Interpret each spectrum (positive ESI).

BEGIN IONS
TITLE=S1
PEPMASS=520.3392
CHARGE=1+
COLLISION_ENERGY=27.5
60.082 7 C3H10N+
71.074 4
86.097 32 C5H12N+
98.985 4
104.107 3
125.000 23 C2H6O4P+
184.073 100 C5H15NO4P+
END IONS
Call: LPC 18:2, C26H50NO7P, [M+H]+; lysophosphatidylcholine by its class-specific fragments.

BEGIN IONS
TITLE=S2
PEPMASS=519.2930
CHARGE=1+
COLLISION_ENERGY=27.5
55.055 2
67.055 4 C5H7+
69.071 3
81.071 5 C6H9+
91.054 2
93.070 3
95.086 2
105.070 3
109.101 2
119.049 4
119.085 3
121.101 2
147.044 17 C9H7O2+
161.132 3
165.055 2
183.063 15 C7H12NaO4+
223.094 3
259.167 4
283.115 100 C12H20NaO6+
284.118 2
299.062 2
355.284 4
519.292 41 C27H44NaO8+ (precursor)
END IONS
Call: Likely formula C27H44O8 ([M+Na]+, ion C27H44NaO8+). Estimated probability 0.96.

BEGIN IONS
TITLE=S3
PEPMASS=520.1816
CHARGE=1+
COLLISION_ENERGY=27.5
71.050 2
81.071 2
89.039 5 C7H5+
93.070 2
95.086 3
105.070 2
107.086 2
117.034 14 C8H5O+
133.101 4 C10H13+
135.044 2
143.107 2
145.028 38 C9H5O2+
147.044 3
149.060 5 C9H9O2+
149.133 2
167.143 6 C11H19O+
177.055 100 C10H9O3+
178.059 2
219.174 4 C15H23O+
END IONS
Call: Composition C25H30NO11+; not identified further. Estimated probability 0.97.

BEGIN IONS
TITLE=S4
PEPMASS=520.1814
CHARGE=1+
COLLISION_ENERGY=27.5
81.034 3
85.029 2
89.039 7 C7H5+
111.044 2
117.034 19 C8H5O+
119.050 3
123.044 4 C7H7O2+
126.010 4
135.044 4 C8H7O2+
136.075 7 C8H10NO+
139.039 4 C7H7O3+
145.028 49 C9H5O2+
149.060 6 C9H9O2+
163.039 4
165.055 6 C9H9O3+
166.050 3
173.082 4
177.055 100 C10H9O3+
182.081 9 C9H12NO3+
207.043 17
209.059 4
210.043 4
254.044 5
295.059 4
321.096 6
323.055 4
339.110 3
473.107 5
END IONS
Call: Composition C25H30NO11+; not identified further. Estimated probability 0.97.

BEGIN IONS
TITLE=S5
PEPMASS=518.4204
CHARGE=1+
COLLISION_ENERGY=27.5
67.055 41 C5H7+
69.071 36 C5H9+
81.071 99 C6H9+
82.991 24
91.054 29 C7H7+
93.070 36 C7H9+
95.086 100 C7H11+
105.070 57 C8H9+
107.086 72 C8H11+
109.101 55 C8H13+
110.045 26
119.086 47 C9H11+
121.102 38 C9H13+
123.118 24 C9H15+
133.101 27 C10H13+
135.117 37 C10H15+
147.117 28 C11H15+
159.117 31 C12H15+
478.249 30
END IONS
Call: Composition C32H56NO4+; not identified further. Class: Prenol lipids. Estimated probability 1.00.

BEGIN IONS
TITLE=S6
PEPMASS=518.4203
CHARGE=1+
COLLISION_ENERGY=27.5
55.055 19 C4H7+
67.055 37 C5H7+
69.071 31 C5H9+
71.050 8
79.055 27 C6H7+
81.070 100 C6H9+
83.086 8 C6H11+
91.055 28 C7H7+
93.070 60 C7H9+
95.050 8 C6H7O+
95.086 70 C7H11+
97.065 8 C6H9O+
105.070 38 C8H9+
107.086 60 C8H11+
109.102 40 C8H13+
117.070 9 C9H9+
119.086 40 C9H11+
121.102 34 C9H13+
123.117 22 C9H15+
133.101 21 C10H13+
135.117 37 C10H15+
145.102 18 C11H13+
147.117 20 C11H15+
149.133 13 C11H17+
159.117 16 C12H15+
161.133 16 C12H17+
177.165 8
443.991 6
END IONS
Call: Likely formula C32H52O4 ([M+NH4]+, ion C32H56NO4+). Class: Prenol lipids. Estimated probability 0.91.

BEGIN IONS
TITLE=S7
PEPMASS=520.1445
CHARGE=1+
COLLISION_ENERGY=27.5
81.071 3
85.029 2
89.039 11 C7H5+
91.055 2
93.070 2
105.070 3
111.044 3
117.034 30 C8H5O+
134.036 2
135.044 5 C8H7O2+
139.039 4 C7H7O3+
145.028 61 C9H5O2+
145.101 3
149.060 9 C9H9O2+
159.117 2
163.039 5 C9H7O3+
177.054 100 C10H9O3+
178.058 2
181.049 2
201.164 3
219.174 2
221.059 2
295.060 4 C17H11O5+
323.054 4
END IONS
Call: Composition C24H26NO12+; not identified further. Estimated probability 0.94.

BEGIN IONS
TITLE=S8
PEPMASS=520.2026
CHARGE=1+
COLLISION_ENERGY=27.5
55.019 5 C3H3O+
69.034 12 C4H5O+
81.034 12 C5H5O+
85.029 24 C4H5O2+
87.008 11 C3H3O3+
97.029 9 C5H5O2+
99.044 5 C5H7O2+
103.055 37 C8H7+
105.019 6 C3H5O4+
109.029 10 C6H5O2+
111.044 7 C6H7O2+
127.039 21 C6H7O3+
131.049 100 C9H7O+
135.044 7 C8H7O2+
137.060 6 C8H9O2+
139.039 11 C7H7O3+
145.049 6 C6H9O4+
148.052 25 C9H8O2+•
159.029 6 C6H7O5+
161.060 8 C10H9O2+
163.075 76 C10H11O2+
181.050 7 C9H9O4+
221.060 6 C15H9O2+
237.112 32 C13H17O4+
249.054 6 C16H9O3+
255.123 7 C13H19O5+
295.060 12
323.055 16
END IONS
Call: Likely formula C22H30O13 ([M+NH4]+, ion C22H34NO13+). Estimated probability 0.96.
Structure candidates for C22H30O13 [M+NH4]+, most likely first: COc1cc(C=CCO)ccc1OC(CO)COC1OC(COC(=O)CC(=O)O)C(O)C(O)C1O (in silico): 0.15; something else: 0.85

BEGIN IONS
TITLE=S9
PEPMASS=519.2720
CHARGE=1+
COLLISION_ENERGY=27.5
104.001 11
109.876 9
118.053 11
184.074 17 C9H12O4+•
299.060 13
299.089 100 C15H16NaO5+
467.020 12
519.274 86 C30H40NaO6+ (precursor)
END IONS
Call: Composition C30H40NaO6+; not identified further. Estimated probability 0.91.

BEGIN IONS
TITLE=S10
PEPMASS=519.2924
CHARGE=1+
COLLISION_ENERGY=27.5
86.097 5
91.055 2
104.107 8
105.070 5 C8H9+
117.070 2
119.086 3
125.000 4
159.117 2
183.063 20 C7H12NaO4+
184.073 9
185.076 2
259.167 7 C15H24NaO2+
283.115 100 C12H20NaO6+
284.118 2
519.291 46 C27H44NaO8+ (precursor)
END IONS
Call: Likely formula C27H44O8 ([M+Na]+, ion C27H44NaO8+). Estimated probability 0.99.

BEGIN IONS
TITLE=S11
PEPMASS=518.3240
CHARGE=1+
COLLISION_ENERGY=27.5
60.082 18 C3H10N+
67.055 3
71.074 7
79.055 2
81.071 2
86.097 52 C5H12N+
98.985 5 H4O4P+
104.107 93 C5H14NO+
125.000 30 C2H6O4P+
184.073 100 C5H15NO4P+
500.313 8 C26H47NO6P+ (H2O lost)
518.324 21 C26H49NO7P+ (precursor)
END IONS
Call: Lipid: LPC 18:3 (C26H48NO7P, [M+H]+). Double-bond position and branching are not determined.

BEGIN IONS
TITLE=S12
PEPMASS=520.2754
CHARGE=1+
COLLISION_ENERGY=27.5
67.055 19 C5H7+
81.071 36 C6H9+
85.029 36 C4H5O2+
91.055 23 C7H7+
93.070 30 C7H9+
95.086 33 C7H11+
105.070 39 C8H9+
107.086 75 C8H11+
109.029 19 C6H5O2+
109.101 33 C8H13+
111.044 31 C6H7O2+
119.086 40 C9H11+
125.096 100 C8H13O+
127.039 24 C6H7O3+
135.044 40 C8H7O2+
135.117 19 C10H15+
139.039 61 C7H7O3+
145.101 83 C11H13+
159.117 39 C12H15+
173.132 24 C13H17+
181.050 34 C9H9O4+
201.164 80 C15H21+
219.174 100 C15H23O+
221.060 21 C15H9O2+
249.055 27 C16H9O3+
277.050 20 C17H9O4+
295.060 57
323.055 77
END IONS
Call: Likely formula C24H38O11 ([M+NH4]+, ion C24H42NO11+). Estimated probability 0.98.
